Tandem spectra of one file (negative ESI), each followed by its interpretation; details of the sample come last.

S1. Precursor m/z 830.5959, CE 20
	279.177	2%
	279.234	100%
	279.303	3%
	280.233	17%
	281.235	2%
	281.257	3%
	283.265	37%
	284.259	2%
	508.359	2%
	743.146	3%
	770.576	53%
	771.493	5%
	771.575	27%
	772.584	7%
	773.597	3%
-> Lipid: PC 18:0_18:2 (C44H84NO8P, [M+HCOO]-). Chain lengths come from the fragments; sn-positions and double-bond positions are open. RT = 4.7 min.
Peaks:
  279.234 = C18H31O2-
  283.265 = C18H35O2-
  772.584 = C43H83NO8P- (loss of C2H2O2)

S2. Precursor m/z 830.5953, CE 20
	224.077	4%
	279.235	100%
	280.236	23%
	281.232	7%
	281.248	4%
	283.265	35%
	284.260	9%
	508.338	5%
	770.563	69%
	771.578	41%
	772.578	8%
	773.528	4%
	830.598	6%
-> Lipid: PC 18:0_18:2 (C44H84NO8P, [M+HCOO]-). RT = 4.7 min.
Peaks:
  224.077 = C7H14NO7-
  279.235 = C18H31O2-
  283.265 = C18H35O2-
  284.260 = C17H34NO2-
  508.338 = C25H51NO7P-
  770.563 = C43H81NO8P- (loss of C2H4O2)
  830.598 = C45H85NO10P- precursor

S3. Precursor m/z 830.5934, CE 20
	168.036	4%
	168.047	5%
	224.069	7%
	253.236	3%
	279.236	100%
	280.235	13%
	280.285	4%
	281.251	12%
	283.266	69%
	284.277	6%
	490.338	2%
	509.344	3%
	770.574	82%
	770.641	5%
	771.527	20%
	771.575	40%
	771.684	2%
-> Level 3: PC 18:0_18:2 | C44H84NO8P | [M+HCOO]-. RT = 4.7 min.
Peaks:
  168.047 = C11H6NO-
  224.069 = C7H15NO5P-
  279.236 = C18H31O2-
  281.251 = C18H33O2-
  283.266 = C18H35O2-
  770.574 = C43H81NO8P- (loss of C2H4O2)
  771.527 = C42H76O10P- (loss of C3H9N)

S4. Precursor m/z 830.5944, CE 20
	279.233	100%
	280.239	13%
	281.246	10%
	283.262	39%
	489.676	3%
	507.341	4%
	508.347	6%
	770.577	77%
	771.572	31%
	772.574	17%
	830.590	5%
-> [M+HCOO]- of PC 18:0_18:2, C44H84NO8P (rule-based lipid annotation). Double-bond positions are not determined. RT = 4.7 min.
Peaks:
  279.233 = C18H31O2-
  283.262 = C18H35O2-
  830.590 = C45H85NO10P- precursor

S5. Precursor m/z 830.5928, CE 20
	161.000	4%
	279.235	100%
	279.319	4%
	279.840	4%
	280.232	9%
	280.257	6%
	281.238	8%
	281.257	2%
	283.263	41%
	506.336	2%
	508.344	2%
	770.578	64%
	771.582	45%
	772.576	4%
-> Lipid: PC 18:0_18:2 (C44H84NO8P, [M+HCOO]-). Double-bond positions are not determined. RT = 4.6 min.
Peaks:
  279.235 = C18H31O2-
  283.263 = C18H35O2-

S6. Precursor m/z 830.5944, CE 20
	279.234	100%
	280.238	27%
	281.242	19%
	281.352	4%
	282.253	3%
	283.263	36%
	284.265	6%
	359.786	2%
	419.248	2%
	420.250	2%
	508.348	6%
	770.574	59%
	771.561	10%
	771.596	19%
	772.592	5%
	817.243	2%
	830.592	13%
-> Head-group and chain ions give phosphatidylcholine: PC 18:0_18:2, C44H84NO8P, [M+HCOO]-. Chain lengths come from the fragments; sn-positions and double-bond positions are open. RT = 4.6 min.
Peaks:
  279.234 = C18H31O2-
  283.263 = C18H35O2-
  770.574 = C43H81NO8P- (loss of C2H4O2)
  771.561 = C43H80O9P- (loss of C2H5NO)
  830.592 = C45H85NO10P- precursor

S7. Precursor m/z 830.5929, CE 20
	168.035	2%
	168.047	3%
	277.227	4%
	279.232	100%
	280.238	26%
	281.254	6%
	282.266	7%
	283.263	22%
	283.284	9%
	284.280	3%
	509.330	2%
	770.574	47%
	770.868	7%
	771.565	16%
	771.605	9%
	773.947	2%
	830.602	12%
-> Level 3: PC 18:0_18:2 | C44H84NO8P | [M+HCOO]-. Chain lengths come from the fragments; sn-positions and double-bond positions are open. RT = 4.6 min.
Peaks:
  279.232 = C18H31O2-
  283.263 = C18H35O2-
  770.574 = C43H81NO8P- (loss of C2H4O2)
  830.602 = C45H85NO10P- precursor

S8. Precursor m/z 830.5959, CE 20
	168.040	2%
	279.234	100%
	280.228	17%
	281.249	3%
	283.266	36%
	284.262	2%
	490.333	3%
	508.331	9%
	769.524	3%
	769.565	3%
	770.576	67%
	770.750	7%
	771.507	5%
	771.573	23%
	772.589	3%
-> PC 18:0_18:2, C44H84NO8P, [M+HCOO]-; phosphatidylcholine by its class-specific fragments. Double-bond positions are not determined. RT = 4.7 min.
Peaks:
  279.234 = C18H31O2-
  280.228 = C17H30NO2-
  283.266 = C18H35O2-
  508.331 = C28H46NO7-

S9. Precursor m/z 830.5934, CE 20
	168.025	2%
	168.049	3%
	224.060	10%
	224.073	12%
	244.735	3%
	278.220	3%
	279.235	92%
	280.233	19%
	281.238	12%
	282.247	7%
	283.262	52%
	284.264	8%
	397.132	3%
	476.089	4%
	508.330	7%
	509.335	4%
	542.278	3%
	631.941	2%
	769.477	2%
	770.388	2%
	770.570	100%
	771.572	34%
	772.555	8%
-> PC 18:0_18:2, C44H84NO8P, [M+HCOO]-; phosphatidylcholine by its class-specific fragments. RT = 4.7 min.
Peaks:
  224.073 = C14H10NO2-
  279.235 = C18H31O2-
  283.262 = C18H35O2-
  508.330 = C28H46NO7-
  770.570 = C43H81NO8P- (loss of C2H4O2)
  772.555 = C42H79NO9P- (loss of C3H6O)

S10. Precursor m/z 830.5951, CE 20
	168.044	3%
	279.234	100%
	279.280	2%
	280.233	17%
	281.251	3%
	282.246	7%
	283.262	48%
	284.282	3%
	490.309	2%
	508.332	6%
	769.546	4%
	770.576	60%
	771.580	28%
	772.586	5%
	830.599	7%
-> Level 3: PC 18:0_18:2 | C44H84NO8P | [M+HCOO]-. Double-bond positions are not determined. RT = 4.7 min.
Peaks:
  279.234 = C18H31O2-
  282.246 = C17H32NO2-
  283.262 = C18H35O2-
  508.332 = C28H46NO7-
  769.546 = C43H78O9P- (loss of C2H7NO)
  772.586 = C43H83NO8P- (loss of C2H2O2)
  830.599 = C45H85NO10P- precursor

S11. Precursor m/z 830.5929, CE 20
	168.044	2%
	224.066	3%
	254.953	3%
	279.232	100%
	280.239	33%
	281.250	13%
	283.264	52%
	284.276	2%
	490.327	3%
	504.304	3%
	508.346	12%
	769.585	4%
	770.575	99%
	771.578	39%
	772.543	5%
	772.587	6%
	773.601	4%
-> Fragments are those of a phosphatidylcholine. Mass fits PC 18:0_18:2, C44H84NO8P, as [M+HCOO]-. RT = 4.6 min.
Peaks:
  279.232 = C18H31O2-
  281.250 = C18H33O2-
  283.264 = C18H35O2-
  770.575 = C43H81NO8P- (loss of C2H4O2)
  772.543 = C42H79NO9P- (loss of C3H6O)

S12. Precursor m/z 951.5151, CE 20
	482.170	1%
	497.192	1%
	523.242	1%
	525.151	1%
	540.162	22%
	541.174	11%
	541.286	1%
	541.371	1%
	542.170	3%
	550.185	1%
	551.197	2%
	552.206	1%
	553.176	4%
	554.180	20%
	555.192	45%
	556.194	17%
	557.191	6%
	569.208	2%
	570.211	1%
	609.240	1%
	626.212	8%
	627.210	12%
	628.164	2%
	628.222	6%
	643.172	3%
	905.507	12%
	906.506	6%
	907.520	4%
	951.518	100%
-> Unassigned. RT = 4.7 min

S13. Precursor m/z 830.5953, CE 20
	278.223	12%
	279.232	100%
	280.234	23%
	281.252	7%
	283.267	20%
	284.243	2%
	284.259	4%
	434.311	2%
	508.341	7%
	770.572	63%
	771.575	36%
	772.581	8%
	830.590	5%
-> Lipid: PC 36:2 (C44H84NO8P, [M+HCOO]-). Only the total of carbons and double bonds is known. RT = 4.7 min.
Peaks:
  279.232 = C18H31O2-
  281.252 = C18H33O2-
  283.267 = C18H35O2-
  508.341 = C25H51NO7P-
  770.572 = C43H81NO8P- (loss of C2H4O2)
  830.590 = C45H85NO10P- precursor

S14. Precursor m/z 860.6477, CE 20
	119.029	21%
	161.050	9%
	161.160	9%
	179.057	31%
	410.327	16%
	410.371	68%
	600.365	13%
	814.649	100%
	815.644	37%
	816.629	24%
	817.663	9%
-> The ion is C47H90NO12-. Likely class: Sphingolipids. Estimated probability 1.00. RT = 4.8 min.
Peaks:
  179.057 = C6H11O6-
  410.327 = C24H44NO4-
  814.649 = C46H88NO10- (loss of CH2O2)
  816.629 = C45H86NO11- (loss of C2H4O)

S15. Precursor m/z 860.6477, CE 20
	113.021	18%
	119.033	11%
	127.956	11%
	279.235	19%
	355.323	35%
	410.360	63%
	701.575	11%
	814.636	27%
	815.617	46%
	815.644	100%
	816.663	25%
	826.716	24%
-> The ion is C47H90NO12-. Estimated probability 1.00. RT = 4.8 min.
Peaks:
  279.235 = C18H31O2-
  355.323 = C22H43O3-
  410.360 = C25H48NO3-
  701.575 = C44H77O6-
  814.636 = C46H88NO10- (loss of CH2O2)
  816.663 = C46H90NO10- (loss of CO2)

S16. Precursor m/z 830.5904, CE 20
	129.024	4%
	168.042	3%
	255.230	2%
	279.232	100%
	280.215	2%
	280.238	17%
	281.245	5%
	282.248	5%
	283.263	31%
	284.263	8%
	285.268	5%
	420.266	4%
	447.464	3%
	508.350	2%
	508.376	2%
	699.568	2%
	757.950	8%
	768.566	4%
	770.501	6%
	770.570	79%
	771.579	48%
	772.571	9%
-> Head-group and chain ions give phosphatidylcholine: PC 18:0_18:2, C44H84NO8P, [M+HCOO]-. Chain lengths come from the fragments; sn-positions and double-bond positions are open. RT = 4.7 min.
Peaks:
  279.232 = C18H31O2-
  283.263 = C18H35O2-
  770.570 = C43H81NO8P- (loss of C2H4O2)

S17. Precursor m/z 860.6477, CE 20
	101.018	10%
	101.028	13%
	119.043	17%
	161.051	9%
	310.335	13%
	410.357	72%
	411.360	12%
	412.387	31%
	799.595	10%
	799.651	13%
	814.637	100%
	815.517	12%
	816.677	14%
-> The ion is C47H90NO12-. Estimated probability 1.00. RT = 4.8 min.
Peaks:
  799.595 = C45H83O11- (loss of C2H7NO)
  814.637 = C46H88NO10- (loss of CH2O2)

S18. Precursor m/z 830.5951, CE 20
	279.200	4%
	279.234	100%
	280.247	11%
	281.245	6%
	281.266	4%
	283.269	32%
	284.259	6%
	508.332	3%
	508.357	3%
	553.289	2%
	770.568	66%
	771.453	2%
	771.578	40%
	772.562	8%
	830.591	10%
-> C45H85NO10P-; most likely C44H84NO8P as [M+HCOO]-. No structure assigned. Likely class: Glycerophospholipids. Estimated probability 0.96. RT = 4.7 min.
Peaks:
  279.234 = C18H31O2-
  284.259 = C17H34NO2-
  770.568 = C43H81NO8P- (loss of C2H4O2)
  830.591 = C45H85NO10P- precursor

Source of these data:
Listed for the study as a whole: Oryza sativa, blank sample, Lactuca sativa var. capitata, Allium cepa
Instrument: Waters Xevo G2 Q-Tof
Sample: growth med: soil (promix and vermiculite); tissue: leaf, stem; organism: Lactuca sativa var. crispa
Dataset: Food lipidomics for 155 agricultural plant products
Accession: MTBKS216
